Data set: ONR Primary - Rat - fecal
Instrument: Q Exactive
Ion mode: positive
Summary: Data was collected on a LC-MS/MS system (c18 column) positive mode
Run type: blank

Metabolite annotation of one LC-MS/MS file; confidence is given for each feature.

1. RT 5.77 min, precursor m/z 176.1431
107.967 2
119.055 2
134.096 8 C9H12N+ (loss of C3H6)
135.091 2
136.087 4
148.112 4 C10H14N+ (loss of C2H4)
176.143 100 C12H18N+ (precursor)
Interpretation: The ion is C12H18N+. Estimated probability 0.93.

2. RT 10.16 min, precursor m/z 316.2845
70.065 4 C4H8N+
88.076 8 C4H10NO+
167.197 3
298.273 42 C18H36NO2+ (loss of H2O)
316.284 100 C18H38NO3+ (precursor)
Interpretation: Likely formula C18H37NO3 ([M+H]+, ion C18H38NO3+). Estimated probability 0.91.

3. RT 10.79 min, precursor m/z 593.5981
75.971 3
98.045 4
309.326 18 C20H41N2+
310.310 100 C20H40NO+
311.312 6
327.338 18 C20H43N2O+
364.348 4
384.126 4
435.025 4
493.006 4
Interpretation: Likely formula C38H76N2O2 ([M+H]+, ion C38H77N2O2+). Likely class: Fatty Acyls. Estimated probability 0.98.
Chance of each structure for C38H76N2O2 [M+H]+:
  57% CCCCCCCCCCCCCCCCCC(=O)NCCNC(=O)CCCCCCCCCCCCCCCCC
  43% other

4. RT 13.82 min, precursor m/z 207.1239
58.066 35 C3H8N+
83.061 39 C4H7N2+
107.060 58 C6H7N2+
115.964 13
123.044 18
124.087 61 C6H10N3+ (loss of C4H5NO)
125.071 18 C6H9N2O+ (loss of C4H6N2)
148.087 79 C8H10N3+ (loss of C2H5NO)
149.060 13
149.071 16 C8H9N2O+ (loss of C2H6N2)
165.114 100 C8H13N4+ (loss of C2H2O)
166.098 39 C8H12N3O+ (loss of C2H3N)
190.098 99 C10H12N3O+ (loss of NH3)
207.124 95 C10H15N4O+ (precursor)
Interpretation: The ion is C10H15N4O+. Estimated probability 1.00.

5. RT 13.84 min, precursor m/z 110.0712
69.045 8 C3H5N2+ (loss of C2H3N)
70.065 6 C4H8N+ (loss of CN2)
83.061 2 C4H7N2+ (loss of HCN)
87.004 7
88.004 1
93.045 4 C5H5N2+ (loss of NH3)
96.010 1
110.071 100 C5H8N3+ (precursor)
Interpretation: The ion is C5H8N3+. Estimated probability 1.00.
